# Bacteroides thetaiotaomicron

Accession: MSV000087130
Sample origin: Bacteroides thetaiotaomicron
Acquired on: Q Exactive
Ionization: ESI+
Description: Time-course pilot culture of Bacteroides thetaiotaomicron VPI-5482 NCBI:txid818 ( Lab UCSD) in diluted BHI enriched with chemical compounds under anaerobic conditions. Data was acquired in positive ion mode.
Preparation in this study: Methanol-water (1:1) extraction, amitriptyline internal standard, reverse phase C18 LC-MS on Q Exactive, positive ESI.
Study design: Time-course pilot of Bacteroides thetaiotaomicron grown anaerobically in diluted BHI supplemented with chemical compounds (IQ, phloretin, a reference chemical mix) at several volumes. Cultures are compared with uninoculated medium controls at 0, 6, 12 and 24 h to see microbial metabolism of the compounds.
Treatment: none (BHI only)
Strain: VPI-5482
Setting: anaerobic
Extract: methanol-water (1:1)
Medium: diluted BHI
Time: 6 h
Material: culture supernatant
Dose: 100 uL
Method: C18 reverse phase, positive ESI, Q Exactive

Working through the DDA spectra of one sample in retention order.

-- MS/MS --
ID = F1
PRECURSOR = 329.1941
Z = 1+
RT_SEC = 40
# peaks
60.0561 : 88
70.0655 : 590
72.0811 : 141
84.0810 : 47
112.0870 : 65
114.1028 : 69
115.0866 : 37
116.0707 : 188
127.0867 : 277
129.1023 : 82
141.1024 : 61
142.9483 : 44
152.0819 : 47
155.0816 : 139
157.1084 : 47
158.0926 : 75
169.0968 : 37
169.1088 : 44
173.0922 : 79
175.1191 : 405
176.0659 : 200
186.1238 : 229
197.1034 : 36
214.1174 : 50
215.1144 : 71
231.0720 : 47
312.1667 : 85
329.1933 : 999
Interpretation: C13H25N6O4+; most likely C13H24N6O4 as [M+H]+. No structure assigned. Class: Polypeptides. Confidence 0.97.
Ranked candidates for C13H24N6O4 [M+H]+: H-Gly-Pro-Arg-OH, NCC(=O)N1CCCC1C(=O)NC(CCCN=C(N)N)C(=O)O: 0.42; prolylglycylarginine, NC(N)=NCCCC(NC(=O)CNC(=O)C1CCCN1)C(=O)O: 0.04; something else: 0.54
Peaks: m/z 70.0655 C4H8N+; m/z 72.0811 C4H10N+; m/z 84.0810 C5H10N+; m/z 112.0870 C5H10N3+; m/z 114.1028 C5H12N3+; m/z 115.0866 C5H11N2O+; m/z 116.0707 C5H10NO2+; m/z 127.0867 C6H11N2O+; m/z 129.1023 C6H13N2O+; m/z 141.1024 C7H13N2O+; m/z 152.0819 C7H10N3O+; m/z 155.0816 C7H11N2O2+; m/z 157.1084 C6H13N4O+; m/z 158.0926 C6H12N3O2+; m/z 169.0968 C8H13N2O2+; m/z 169.1088 C7H13N4O+; m/z 173.0922 C7H13N2O3+; m/z 175.1191 C6H15N4O2+; m/z 176.0659 C5H10N3O4+; m/z 186.1238 C8H16N3O2+; m/z 197.1034 C8H13N4O2+; m/z 215.1144 C8H15N4O3+; m/z 312.1667 C13H22N5O4+ (NH3 lost); m/z 329.1933 precursor

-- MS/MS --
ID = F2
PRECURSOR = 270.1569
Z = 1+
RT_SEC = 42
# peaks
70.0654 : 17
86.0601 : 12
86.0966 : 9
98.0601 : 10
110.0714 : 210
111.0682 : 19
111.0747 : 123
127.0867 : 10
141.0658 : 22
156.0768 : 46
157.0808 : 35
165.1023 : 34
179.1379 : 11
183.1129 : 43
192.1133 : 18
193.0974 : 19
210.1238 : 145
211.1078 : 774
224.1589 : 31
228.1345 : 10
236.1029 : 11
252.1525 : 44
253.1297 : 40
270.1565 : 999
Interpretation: C11H20N5O3+; most likely C11H19N5O3 as [M+H]+. No structure assigned. Class: Carboxylic acids and derivatives. Confidence 0.96.
Peaks: m/z 110.0714 C5H8N3+; m/z 156.0768 C6H10N3O2+; m/z 165.1023 C9H13N2O+; m/z 183.1129 C9H15N2O2+ (C2H5N3O lost); m/z 210.1238 C10H16N3O2+ (CH4N2O lost); m/z 211.1078 C10H15N2O3+ (CH5N3 lost); m/z 253.1297 C11H17N4O3+ (NH3 lost); m/z 270.1565 precursor

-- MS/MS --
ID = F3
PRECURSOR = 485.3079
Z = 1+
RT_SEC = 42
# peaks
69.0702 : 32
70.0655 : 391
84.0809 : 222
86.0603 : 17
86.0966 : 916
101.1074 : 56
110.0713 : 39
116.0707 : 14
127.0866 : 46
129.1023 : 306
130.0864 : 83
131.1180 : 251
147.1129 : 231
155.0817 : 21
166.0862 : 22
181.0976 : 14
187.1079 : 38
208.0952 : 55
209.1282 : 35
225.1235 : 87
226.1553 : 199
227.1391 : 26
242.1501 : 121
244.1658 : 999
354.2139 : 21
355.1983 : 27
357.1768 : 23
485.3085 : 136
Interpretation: Composition C22H41N6O6+; not identified further. Class: Polypeptides. Confidence 1.00.
Peaks: m/z 70.0655 C4H8N+; m/z 84.0809 C5H10N+; m/z 86.0966 C5H12N+; m/z 101.1074 C5H13N2+; m/z 127.0866 C6H11N2O+; m/z 129.1023 C6H13N2O+; m/z 130.0864 C6H12NO2+; m/z 131.1180 C6H15N2O+; m/z 147.1129 C6H15N2O2+; m/z 225.1235 C11H17N2O3+; m/z 226.1553 C11H20N3O2+; m/z 242.1501 C11H20N3O3+; m/z 244.1658 C11H22N3O3+; m/z 485.3085 precursor

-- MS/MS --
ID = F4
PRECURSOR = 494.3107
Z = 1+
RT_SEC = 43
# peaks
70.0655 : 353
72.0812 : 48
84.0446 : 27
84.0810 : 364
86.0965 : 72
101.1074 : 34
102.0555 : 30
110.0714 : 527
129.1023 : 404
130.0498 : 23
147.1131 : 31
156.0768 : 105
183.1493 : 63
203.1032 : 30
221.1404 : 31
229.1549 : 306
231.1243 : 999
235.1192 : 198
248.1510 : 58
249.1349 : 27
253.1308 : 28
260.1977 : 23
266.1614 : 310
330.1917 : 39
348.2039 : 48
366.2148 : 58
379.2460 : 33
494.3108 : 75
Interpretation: C23H40N7O5+; most likely C23H39N7O5 as [M+H]+. No structure assigned. Class: Polypeptides. Confidence 0.99.
Peaks: m/z 70.0655 C4H8N+; m/z 72.0812 C4H10N+; m/z 84.0810 C5H10N+; m/z 86.0965 C5H12N+; m/z 110.0714 C5H8N3+; m/z 129.1023 C6H13N2O+; m/z 156.0768 C6H10N3O2+; m/z 183.1493 C10H19N2O+; m/z 229.1549 C11H21N2O3+; m/z 231.1243 C12H15N4O+; m/z 235.1192 C11H15N4O2+; m/z 248.1510 C12H18N5O+; m/z 266.1614 C12H20N5O2+; m/z 348.2039 C17H26N5O3+; m/z 366.2148 C17H28N5O4+; m/z 494.3108 precursor

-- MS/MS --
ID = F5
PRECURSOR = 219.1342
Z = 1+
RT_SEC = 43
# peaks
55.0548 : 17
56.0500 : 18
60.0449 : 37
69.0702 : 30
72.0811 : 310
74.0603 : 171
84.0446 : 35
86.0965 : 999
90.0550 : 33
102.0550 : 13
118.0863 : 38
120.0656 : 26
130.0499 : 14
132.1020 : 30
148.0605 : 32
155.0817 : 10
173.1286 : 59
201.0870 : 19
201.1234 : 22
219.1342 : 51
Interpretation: Level 3: related to the [M+H]+ ion of gamma-Glutamyl-2-aminobutyric acid, CCC(NC(=O)CCC(N)C(=O)O)C(=O)O, with +H2 -O (-13.9793 Da). Likely C9H18N2O4, observed as [M+H]+. Likely change: a carbonyl reduced to CH2. The scaffold is a hypothesis.
Peaks: m/z 56.0500 C3H6N+; m/z 60.0449 C2H6NO+; m/z 69.0702 C5H9+; m/z 72.0811 C4H10N+; m/z 74.0603 C3H8NO+; m/z 84.0446 C4H6NO+; m/z 86.0965 C5H12N+; m/z 102.0550 C4H8NO2+; m/z 118.0863 C5H12NO2+; m/z 120.0656 C4H10NO3+ (C5H9NO lost); m/z 130.0499 C5H8NO3+ (C4H11NO lost); m/z 173.1286 C8H17N2O2+ (CH2O2 lost); m/z 219.1342 precursor

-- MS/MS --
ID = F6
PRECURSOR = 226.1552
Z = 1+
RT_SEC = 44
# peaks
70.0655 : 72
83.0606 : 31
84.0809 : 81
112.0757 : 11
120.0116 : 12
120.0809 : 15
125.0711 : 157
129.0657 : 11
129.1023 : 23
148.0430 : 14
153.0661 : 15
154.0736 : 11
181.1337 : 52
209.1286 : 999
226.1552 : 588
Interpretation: Composition C11H20N3O2+; not identified further. Class: Carboxylic acids and derivatives. Confidence 0.99.
Peaks: m/z 70.0655 C4H8N+; m/z 84.0809 C5H10N+; m/z 125.0711 C6H9N2O+; m/z 181.1337 C10H17N2O+ (CH3NO lost); m/z 209.1286 C11H17N2O2+ (NH3 lost); m/z 226.1552 precursor

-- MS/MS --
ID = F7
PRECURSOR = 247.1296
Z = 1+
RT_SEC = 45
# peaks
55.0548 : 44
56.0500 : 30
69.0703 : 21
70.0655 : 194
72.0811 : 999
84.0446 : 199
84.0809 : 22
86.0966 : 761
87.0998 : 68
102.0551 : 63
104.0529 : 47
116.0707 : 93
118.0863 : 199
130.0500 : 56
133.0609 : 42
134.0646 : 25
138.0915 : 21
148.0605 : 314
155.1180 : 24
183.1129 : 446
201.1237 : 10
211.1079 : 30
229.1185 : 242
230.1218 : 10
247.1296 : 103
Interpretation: C10H19N2O5+; most likely C10H18N2O5 as [M+H]+. No structure assigned. Class: Carboxylic acids and derivatives. Confidence 1.00.
Ranked candidates for C10H18N2O5 [M+H]+: H-glu-val-oh, CC(C)C(NC(=O)C(N)CCC(=O)O)C(=O)O: 0.42; gamma-glutamylvaline, CC(C)C(NC(=O)CCC(N)C(=O)O)C(=O)O: 0.11; something else: 0.47
Peaks: m/z 55.0548 C4H7+; m/z 70.0655 C4H8N+; m/z 72.0811 C4H10N+; m/z 84.0446 C4H6NO+; m/z 86.0966 C5H12N+; m/z 102.0551 C4H8NO2+; m/z 116.0707 C5H10NO2+; m/z 118.0863 C5H12NO2+; m/z 130.0500 C5H8NO3+; m/z 133.0609 C4H9N2O3+; m/z 148.0605 C5H10NO4+ (C5H9NO lost); m/z 183.1129 C9H15N2O2+ (CH2O2 + H2O lost); m/z 229.1185 C10H17N2O4+ (H2O lost); m/z 247.1296 precursor

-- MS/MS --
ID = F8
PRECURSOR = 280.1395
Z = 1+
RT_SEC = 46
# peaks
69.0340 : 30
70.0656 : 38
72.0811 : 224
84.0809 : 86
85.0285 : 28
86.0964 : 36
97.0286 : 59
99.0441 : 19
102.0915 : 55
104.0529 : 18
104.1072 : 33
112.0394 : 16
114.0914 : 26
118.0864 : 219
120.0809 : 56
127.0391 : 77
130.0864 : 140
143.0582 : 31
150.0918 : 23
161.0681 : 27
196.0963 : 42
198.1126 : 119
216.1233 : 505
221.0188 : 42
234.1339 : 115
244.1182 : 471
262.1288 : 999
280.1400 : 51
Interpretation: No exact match. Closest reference: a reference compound, CC(C)(C)C(N)C(=O)OCC(=O)C(O)C(O)C(O)CO ([M+H]+ 294.1547), shifted by -14.0157 (-CH2). Formula C11H21NO7, [M+H]+. Treat the relationship as a lead only.
Peaks: m/z 70.0656 C4H8N+; m/z 72.0811 C4H10N+; m/z 84.0809 C5H10N+; m/z 85.0285 C4H5O2+; m/z 86.0964 C5H12N+; m/z 97.0286 C5H5O2+; m/z 102.0915 C5H12NO+; m/z 114.0914 C6H12NO+; m/z 118.0864 C5H12NO2+; m/z 130.0864 C6H12NO2+; m/z 150.0918 C9H12NO+; m/z 196.0963 C10H14NO3+ (CH8O4 lost); m/z 198.1126 C10H16NO3+ (CH6O4 lost); m/z 216.1233 C10H18NO4+ (CH2O2 + H2O lost); m/z 234.1339 C10H20NO5+ (CH2O2 lost); m/z 244.1182 C11H18NO5+ (2 H2O lost); m/z 262.1288 C11H20NO6+ (H2O lost); m/z 280.1400 precursor

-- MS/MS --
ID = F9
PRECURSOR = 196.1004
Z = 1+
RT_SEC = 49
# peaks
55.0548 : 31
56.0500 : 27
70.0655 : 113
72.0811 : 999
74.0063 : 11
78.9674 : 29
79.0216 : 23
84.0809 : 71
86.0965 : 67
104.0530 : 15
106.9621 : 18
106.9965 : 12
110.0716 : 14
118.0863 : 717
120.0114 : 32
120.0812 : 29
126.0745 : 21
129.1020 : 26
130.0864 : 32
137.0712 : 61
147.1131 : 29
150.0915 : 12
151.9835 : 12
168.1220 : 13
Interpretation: Formula only (level 4): C7H17NO3S, [M+H]+.
Peaks: m/z 70.0655 C4H8N+; m/z 72.0811 C4H10N+; m/z 84.0809 C5H10N+; m/z 86.0965 C5H12N+; m/z 118.0863 C5H12NO2+ (C2H6OS lost)

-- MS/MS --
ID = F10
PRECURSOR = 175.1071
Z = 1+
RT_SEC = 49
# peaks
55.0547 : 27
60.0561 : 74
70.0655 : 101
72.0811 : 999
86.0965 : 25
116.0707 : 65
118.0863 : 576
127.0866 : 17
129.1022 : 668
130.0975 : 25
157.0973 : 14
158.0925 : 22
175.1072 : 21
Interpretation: C7H14N2O3, seen as [M+H]+. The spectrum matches Gly-Val, CC(C)C(NC(=O)CN)C(=O)O (MSI level 2). Alternative with the same formula: CC(CC(N)=O)NC(C)C(=O)O. Class: Organic acids and derivatives > Carboxylic acids and derivatives.
Peaks: m/z 55.0547 C4H7+; m/z 70.0655 C4H8N+; m/z 72.0811 C4H10N+; m/z 116.0707 C5H10NO2+ (C2H5NO lost); m/z 118.0863 C5H12NO2+ (C2H3NO lost); m/z 129.1022 C6H13N2O+ (CH2O2 lost); m/z 157.0973 C7H13N2O2+ (H2O lost); m/z 175.1072 precursor

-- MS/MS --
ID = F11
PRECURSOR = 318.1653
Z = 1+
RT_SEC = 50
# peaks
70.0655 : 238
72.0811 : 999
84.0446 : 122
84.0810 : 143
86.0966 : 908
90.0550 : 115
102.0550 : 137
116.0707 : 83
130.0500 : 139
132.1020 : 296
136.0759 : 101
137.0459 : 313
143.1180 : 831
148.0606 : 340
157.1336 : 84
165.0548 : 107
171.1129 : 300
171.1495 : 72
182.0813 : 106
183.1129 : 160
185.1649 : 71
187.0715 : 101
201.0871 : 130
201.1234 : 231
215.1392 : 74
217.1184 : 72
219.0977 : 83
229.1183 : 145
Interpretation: C13H24N3O6+; most likely C13H23N3O6 as [M+H]+. No structure assigned. Class: Polypeptides. Confidence 0.97.
Ranked candidates for C13H23N3O6 [M+H]+: Val-Ala-Glu, CC(NC(=O)C(N)C(C)C)C(=O)NC(CCC(=O)O)C(=O)O: 0.22; something else: 0.78
Peaks: m/z 70.0655 C4H8N+; m/z 72.0811 C4H10N+; m/z 84.0446 C4H6NO+; m/z 84.0810 C5H10N+; m/z 86.0966 C5H12N+; m/z 90.0550 C3H8NO2+; m/z 102.0550 C4H8NO2+; m/z 116.0707 C5H10NO2+; m/z 130.0500 C5H8NO3+; m/z 132.1020 C6H14NO2+; m/z 136.0759 C8H10NO+; m/z 143.1180 C7H15N2O+; m/z 148.0606 C5H10NO4+; m/z 157.1336 C8H17N2O+; m/z 165.0548 C9H9O3+; m/z 171.1129 C8H15N2O2+; m/z 171.1495 C9H19N2O+; m/z 182.0813 C9H12NO3+; m/z 183.1129 C9H15N2O2+; m/z 185.1649 C10H21N2O+; m/z 187.0715 C7H11N2O4+; m/z 201.0871 C8H13N2O4+; m/z 201.1234 C9H17N2O3+; m/z 215.1392 C10H19N2O3+; m/z 217.1184 C9H17N2O4+; m/z 219.0977 C8H15N2O5+ (C5H9NO lost); m/z 229.1183 C10H17N2O4+ (C3H7NO2 lost)

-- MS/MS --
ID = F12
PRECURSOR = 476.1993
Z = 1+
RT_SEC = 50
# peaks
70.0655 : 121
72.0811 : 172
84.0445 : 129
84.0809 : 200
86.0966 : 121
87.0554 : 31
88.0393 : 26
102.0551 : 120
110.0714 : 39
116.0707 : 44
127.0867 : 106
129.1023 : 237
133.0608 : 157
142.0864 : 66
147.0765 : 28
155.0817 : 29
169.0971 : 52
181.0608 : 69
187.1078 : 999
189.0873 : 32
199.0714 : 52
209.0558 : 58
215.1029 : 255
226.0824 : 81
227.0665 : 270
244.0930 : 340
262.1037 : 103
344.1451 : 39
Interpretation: C18H30N5O10+; most likely C18H29N5O10 as [M+H]+. No structure assigned. Class: Polypeptides. Confidence 0.98.
Ranked candidates for C18H29N5O10 [M+H]+: CC(C)C(NC(=O)C(N)CC(=O)O)C(=O)NC(CCC(=O)O)C(=O)NC(CC(N)=O)C(=O)O (in silico): 0.20; something else: 0.80
Peaks: m/z 70.0655 C4H8N+; m/z 72.0811 C4H10N+; m/z 84.0445 C4H6NO+; m/z 84.0809 C5H10N+; m/z 86.0966 C5H12N+; m/z 102.0551 C4H8NO2+; m/z 116.0707 C5H10NO2+; m/z 127.0867 C6H11N2O+; m/z 129.1023 C6H13N2O+; m/z 133.0608 C4H9N2O3+; m/z 142.0864 C7H12NO2+; m/z 169.0971 C8H13N2O2+; m/z 181.0608 C8H9N2O3+; m/z 187.1078 C8H15N2O3+; m/z 199.0714 C8H11N2O4+; m/z 209.0558 C9H9N2O4+; m/z 215.1029 C9H15N2O4+; m/z 226.0824 C9H12N3O4+; m/z 227.0665 C9H11N2O5+; m/z 244.0930 C9H14N3O5+; m/z 262.1037 C9H16N3O6+

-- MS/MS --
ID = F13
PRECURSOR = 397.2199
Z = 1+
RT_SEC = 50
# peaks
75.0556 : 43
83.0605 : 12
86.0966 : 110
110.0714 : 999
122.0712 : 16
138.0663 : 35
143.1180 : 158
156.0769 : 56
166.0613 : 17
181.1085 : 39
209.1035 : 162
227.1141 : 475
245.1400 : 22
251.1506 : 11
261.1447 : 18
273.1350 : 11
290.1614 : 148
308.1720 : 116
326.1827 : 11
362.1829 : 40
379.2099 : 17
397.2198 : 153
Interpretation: C17H29N6O5+; most likely C17H28N6O5 as [M+H]+. No structure assigned. Class: Polypeptides. Confidence 1.00.
Ranked candidates for C17H28N6O5 [M+H]+: CC(C)CC(NC(=O)CN)C(=O)NC(Cc1cnc[nH]1)C(=O)NC(C)C(=O)O (in silico): 0.12; CCC(C)C(NC(=O)CN)C(=O)NC(Cc1cnc[nH]1)C(=O)NC(C)C(=O)O (in silico): 0.10; something else: 0.78
Peaks: m/z 75.0556 C2H7N2O+; m/z 86.0966 C5H12N+; m/z 110.0714 C5H8N3+; m/z 143.1180 C7H15N2O+; m/z 156.0769 C6H10N3O2+; m/z 209.1035 C9H13N4O2+; m/z 227.1141 C9H15N4O3+; m/z 290.1614 C14H20N5O2+; m/z 308.1720 C14H22N5O3+ (C3H7NO2 lost); m/z 397.2198 precursor

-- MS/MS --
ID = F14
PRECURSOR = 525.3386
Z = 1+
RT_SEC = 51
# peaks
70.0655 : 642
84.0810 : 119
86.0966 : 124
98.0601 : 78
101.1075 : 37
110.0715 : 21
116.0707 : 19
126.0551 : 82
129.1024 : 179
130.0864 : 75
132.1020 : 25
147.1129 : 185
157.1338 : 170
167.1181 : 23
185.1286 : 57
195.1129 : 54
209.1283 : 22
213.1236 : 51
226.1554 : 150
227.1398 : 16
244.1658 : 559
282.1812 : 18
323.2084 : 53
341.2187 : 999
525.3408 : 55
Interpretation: C25H45N6O6+; most likely C25H44N6O6 as [M+H]+. No structure assigned. Class: Polypeptides. Confidence 0.98.
Ranked candidates for C25H44N6O6 [M+H]+: CCC(C)C(NC(=O)C(C)N)C(=O)N1CCCC1C(=O)N1CCCC1C(=O)NC(CCCCN)C(=O)O (in silico): 0.15; CC(C)CC(NC(=O)C(C)N)C(=O)N1CCCC1C(=O)N1CCCC1C(=O)NC(CCCCN)C(=O)O (in silico): 0.09; something else: 0.76
Peaks: m/z 70.0655 C4H8N+; m/z 84.0810 C5H10N+; m/z 86.0966 C5H12N+; m/z 98.0601 C5H8NO+; m/z 126.0551 C6H8NO2+; m/z 129.1024 C6H13N2O+; m/z 130.0864 C6H12NO2+; m/z 147.1129 C6H15N2O2+; m/z 157.1338 C8H17N2O+; m/z 185.1286 C9H17N2O2+; m/z 195.1129 C10H15N2O2+; m/z 213.1236 C10H17N2O3+; m/z 226.1554 C11H20N3O2+; m/z 244.1658 C11H22N3O3+; m/z 323.2084 C16H27N4O3+; m/z 341.2187 C16H29N4O4+; m/z 525.3408 precursor

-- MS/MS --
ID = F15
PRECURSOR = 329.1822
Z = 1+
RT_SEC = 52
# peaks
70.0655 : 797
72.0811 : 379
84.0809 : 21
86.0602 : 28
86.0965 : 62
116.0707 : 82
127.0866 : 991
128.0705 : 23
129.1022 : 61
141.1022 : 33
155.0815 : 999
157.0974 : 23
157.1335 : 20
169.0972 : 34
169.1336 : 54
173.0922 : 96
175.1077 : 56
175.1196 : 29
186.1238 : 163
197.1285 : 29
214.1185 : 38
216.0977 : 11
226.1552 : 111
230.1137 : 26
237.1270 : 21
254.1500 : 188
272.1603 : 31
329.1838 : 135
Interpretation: C14H25N4O5+; most likely C14H24N4O5 as [M+H]+. No structure assigned. Class: Polypeptides. Confidence 1.00.
Ranked candidates for C14H24N4O5 [M+H]+: CC(C)C(NC(=O)C1CCCN1C(=O)CN)C(=O)NCC(=O)O (in silico): 0.20; something else: 0.80
Peaks: m/z 70.0655 C4H8N+; m/z 72.0811 C4H10N+; m/z 86.0965 C5H12N+; m/z 116.0707 C5H10NO2+; m/z 127.0866 C6H11N2O+; m/z 129.1022 C6H13N2O+; m/z 155.0815 C7H11N2O2+; m/z 169.1336 C9H17N2O+; m/z 173.0922 C7H13N2O3+; m/z 175.1077 C7H15N2O3+; m/z 186.1238 C8H16N3O2+; m/z 226.1552 C11H20N3O2+; m/z 254.1500 C12H20N3O3+ (C2H5NO2 lost); m/z 329.1838 precursor

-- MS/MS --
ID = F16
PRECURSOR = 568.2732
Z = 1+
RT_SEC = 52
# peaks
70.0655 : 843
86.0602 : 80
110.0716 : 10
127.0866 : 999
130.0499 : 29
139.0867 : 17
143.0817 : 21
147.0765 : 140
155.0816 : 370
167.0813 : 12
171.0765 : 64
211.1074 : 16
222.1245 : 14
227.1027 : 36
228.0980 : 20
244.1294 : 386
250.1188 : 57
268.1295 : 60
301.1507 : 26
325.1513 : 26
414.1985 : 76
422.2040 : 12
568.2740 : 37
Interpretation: C24H38N7O9+; most likely C24H37N7O9 as [M+H]+. No structure assigned. Class: Polypeptides. Confidence 0.98.
Ranked candidates for C24H37N7O9 [M+H]+: CC(NC(=O)C1CCCN1C(=O)CNC(=O)C1CC(O)CN1C(=O)C1CCCN1C(=O)CN)C(=O)NCC(=O)O (in silico): 0.18; something else: 0.82
Peaks: m/z 70.0655 C4H8N+; m/z 86.0602 C4H8NO+; m/z 127.0866 C6H11N2O+; m/z 147.0765 C5H11N2O3+; m/z 155.0816 C7H11N2O2+; m/z 171.0765 C7H11N2O3+; m/z 244.1294 C10H18N3O4+; m/z 250.1188 C12H16N3O3+; m/z 268.1295 C12H18N3O4+; m/z 414.1985 C17H28N5O7+; m/z 568.2740 precursor

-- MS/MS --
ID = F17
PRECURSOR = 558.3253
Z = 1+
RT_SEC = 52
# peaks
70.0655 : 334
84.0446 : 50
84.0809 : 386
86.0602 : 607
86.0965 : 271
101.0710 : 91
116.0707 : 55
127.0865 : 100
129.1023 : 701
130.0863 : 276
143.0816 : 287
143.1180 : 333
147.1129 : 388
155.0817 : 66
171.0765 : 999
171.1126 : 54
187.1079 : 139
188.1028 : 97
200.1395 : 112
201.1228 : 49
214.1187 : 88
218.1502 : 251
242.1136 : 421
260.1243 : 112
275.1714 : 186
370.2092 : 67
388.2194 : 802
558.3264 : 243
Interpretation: C24H44N7O8+; most likely C24H43N7O8 as [M+H]+. No structure assigned. Class: Carboxylic acids and derivatives. Confidence 0.97.
Peaks: m/z 70.0655 C4H8N+; m/z 84.0446 C4H6NO+; m/z 84.0809 C5H10N+; m/z 86.0602 C4H8NO+; m/z 86.0965 C5H12N+; m/z 101.0710 C4H9N2O+; m/z 116.0707 C5H10NO2+; m/z 127.0865 C6H11N2O+; m/z 129.1023 C6H13N2O+; m/z 130.0863 C6H12NO2+; m/z 143.0816 C6H11N2O2+; m/z 143.1180 C7H15N2O+; m/z 147.1129 C6H15N2O2+; m/z 155.0817 C7H11N2O2+; m/z 171.0765 C7H11N2O3+; m/z 171.1126 C8H15N2O2+; m/z 187.1079 C8H15N2O3+; m/z 188.1028 C7H14N3O3+; m/z 200.1395 C9H18N3O2+; m/z 201.1228 C9H17N2O3+; m/z 214.1187 C9H16N3O3+; m/z 218.1502 C9H20N3O3+; m/z 242.1136 C10H16N3O4+; m/z 260.1243 C10H18N3O5+; m/z 275.1714 C11H23N4O4+; m/z 370.2092 C16H28N5O5+; m/z 388.2194 C16H30N5O6+; m/z 558.3264 precursor

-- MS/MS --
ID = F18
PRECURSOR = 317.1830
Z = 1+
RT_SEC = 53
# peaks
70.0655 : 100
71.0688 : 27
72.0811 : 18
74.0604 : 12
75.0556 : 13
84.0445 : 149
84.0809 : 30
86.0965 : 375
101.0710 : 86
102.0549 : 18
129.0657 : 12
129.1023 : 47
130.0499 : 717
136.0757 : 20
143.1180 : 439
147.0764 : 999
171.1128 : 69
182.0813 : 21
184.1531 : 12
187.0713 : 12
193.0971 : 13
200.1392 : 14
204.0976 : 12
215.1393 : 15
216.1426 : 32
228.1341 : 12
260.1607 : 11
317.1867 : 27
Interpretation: C13H25N4O5+; most likely C13H24N4O5 as [M+H]+. No structure assigned. Confidence 1.00.
Ranked candidates for C13H24N4O5 [M+H]+: Gly-Leu-Gln, CC(C)CC(NC(=O)CN)C(=O)NC(CCC(N)=O)C(=O)O: 0.17; Gly-Ile-Gln, CCC(C)C(NC(=O)CN)C(=O)NC(CCC(N)=O)C(=O)O: 0.12; something else: 0.71
Peaks: m/z 70.0655 C4H8N+; m/z 84.0445 C4H6NO+; m/z 86.0965 C5H12N+; m/z 101.0710 C4H9N2O+; m/z 129.1023 C6H13N2O+; m/z 130.0499 C5H8NO3+; m/z 143.1180 C7H15N2O+; m/z 147.0764 C5H11N2O3+; m/z 171.1128 C8H15N2O2+

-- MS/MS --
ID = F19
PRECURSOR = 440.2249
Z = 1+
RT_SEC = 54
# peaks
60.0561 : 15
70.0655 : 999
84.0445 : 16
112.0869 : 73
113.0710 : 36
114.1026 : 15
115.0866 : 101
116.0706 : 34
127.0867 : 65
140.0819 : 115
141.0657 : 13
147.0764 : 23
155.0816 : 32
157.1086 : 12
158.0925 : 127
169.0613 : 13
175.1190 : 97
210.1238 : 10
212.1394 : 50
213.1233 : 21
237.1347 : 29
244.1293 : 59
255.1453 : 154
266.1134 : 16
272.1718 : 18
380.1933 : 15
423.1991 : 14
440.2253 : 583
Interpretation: C18H30N7O6+; most likely C18H29N7O6 as [M+H]+. No structure assigned. Class: Polypeptides. Confidence 0.92.
Ranked candidates for C18H29N7O6 [M+H]+: N=C(N)NCCCC(NC(=O)C1CCCN1C(=O)CNC(=O)C1CCC(=O)N1)C(=O)O (in silico): 0.16; something else: 0.84
Peaks: m/z 70.0655 C4H8N+; m/z 112.0869 C5H10N3+; m/z 115.0866 C5H11N2O+; m/z 127.0867 C6H11N2O+; m/z 140.0819 C6H10N3O+; m/z 158.0925 C6H12N3O2+; m/z 175.1190 C6H15N4O2+; m/z 212.1394 C10H18N3O2+; m/z 244.1293 C10H18N3O4+; m/z 255.1453 C11H19N4O3+; m/z 440.2253 precursor

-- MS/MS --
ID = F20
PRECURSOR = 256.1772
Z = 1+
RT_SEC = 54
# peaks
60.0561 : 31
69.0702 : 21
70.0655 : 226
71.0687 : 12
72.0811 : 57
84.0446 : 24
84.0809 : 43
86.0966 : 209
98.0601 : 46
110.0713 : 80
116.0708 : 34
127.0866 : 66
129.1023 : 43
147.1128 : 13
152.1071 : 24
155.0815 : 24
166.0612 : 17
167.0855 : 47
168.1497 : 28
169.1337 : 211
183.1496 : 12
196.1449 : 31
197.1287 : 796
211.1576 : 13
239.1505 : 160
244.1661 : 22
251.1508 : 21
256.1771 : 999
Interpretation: C11H22N5O2+; most likely C11H21N5O2 as [M+H]+. No structure assigned. Class: Carboxylic acids and derivatives. Confidence 0.97.
Ranked candidates for C11H21N5O2 [M+H]+: CC(C)C1NC(=O)C(CCCNC(=N)N)NC1=O (in silico): 0.18; something else: 0.82
Peaks: m/z 70.0655 C4H8N+; m/z 72.0811 C4H10N+; m/z 84.0809 C5H10N+; m/z 86.0966 C5H12N+; m/z 98.0601 C5H8NO+; m/z 110.0713 C5H8N3+; m/z 116.0708 C5H10NO2+; m/z 127.0866 C6H11N2O+; m/z 129.1023 C6H13N2O+; m/z 169.1337 C9H17N2O+ (C2H5N3O lost); m/z 197.1287 C10H17N2O2+ (CH5N3 lost); m/z 239.1505 C11H19N4O2+ (NH3 lost); m/z 256.1771 precursor

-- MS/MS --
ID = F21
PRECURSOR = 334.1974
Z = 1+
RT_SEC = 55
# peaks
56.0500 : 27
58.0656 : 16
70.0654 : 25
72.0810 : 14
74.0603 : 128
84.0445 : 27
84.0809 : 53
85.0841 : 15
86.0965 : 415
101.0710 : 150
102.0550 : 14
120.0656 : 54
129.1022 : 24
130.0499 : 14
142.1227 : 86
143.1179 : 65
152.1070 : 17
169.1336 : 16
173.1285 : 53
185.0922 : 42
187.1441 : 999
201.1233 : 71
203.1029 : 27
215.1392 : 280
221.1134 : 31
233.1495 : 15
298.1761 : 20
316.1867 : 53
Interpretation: C14H28N3O6+; most likely C14H27N3O6 as [M+H]+. No structure assigned. Class: Polypeptides. Confidence 0.98.
Ranked candidates for C14H27N3O6 [M+H]+: Thr-Leu-Thr, CC(C)CC(NC(=O)C(N)C(C)O)C(=O)NC(C(=O)O)C(C)O: 0.19; Thr-Ile-Thr, CCC(C)C(NC(=O)C(N)C(C)O)C(=O)NC(C(=O)O)C(C)O: 0.11; something else: 0.70
Peaks: m/z 74.0603 C3H8NO+; m/z 84.0809 C5H10N+; m/z 86.0965 C5H12N+; m/z 101.0710 C4H9N2O+; m/z 120.0656 C4H10NO3+; m/z 142.1227 C8H16NO+; m/z 143.1179 C7H15N2O+; m/z 173.1285 C8H17N2O2+; m/z 185.0922 C8H13N2O3+; m/z 187.1441 C9H19N2O2+; m/z 201.1233 C9H17N2O3+; m/z 215.1392 C10H19N2O3+; m/z 316.1867 C14H26N3O5+ (H2O lost)

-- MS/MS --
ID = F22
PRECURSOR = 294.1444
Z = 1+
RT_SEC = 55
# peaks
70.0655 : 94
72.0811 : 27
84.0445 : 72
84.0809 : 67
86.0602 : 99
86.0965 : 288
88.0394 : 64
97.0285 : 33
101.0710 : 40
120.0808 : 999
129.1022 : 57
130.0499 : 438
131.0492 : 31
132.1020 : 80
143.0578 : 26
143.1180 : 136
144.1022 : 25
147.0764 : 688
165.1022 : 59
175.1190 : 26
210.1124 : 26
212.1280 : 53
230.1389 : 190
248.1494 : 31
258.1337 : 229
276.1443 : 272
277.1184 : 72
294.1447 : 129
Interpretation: Formula C14H19N3O4, ion [M+H]+. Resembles Phe-Gln (NC(=O)CCC(NC(=O)C(N)Cc1ccccc1)C(=O)O) but not peak for peak; possibly an isomer. Class: Organic acids and derivatives > Carboxylic acids and derivatives.
Peaks: m/z 84.0445 C4H6NO+; m/z 84.0809 C5H10N+; m/z 86.0965 C5H12N+; m/z 101.0710 C4H9N2O+; m/z 120.0808 C8H10N+; m/z 129.1022 C6H13N2O+; m/z 130.0499 C5H8NO3+; m/z 131.0492 C9H7O+; m/z 147.0764 C5H11N2O3+; m/z 165.1022 C9H13N2O+; m/z 277.1184 C14H17N2O4+ (NH3 lost); m/z 294.1447 precursor
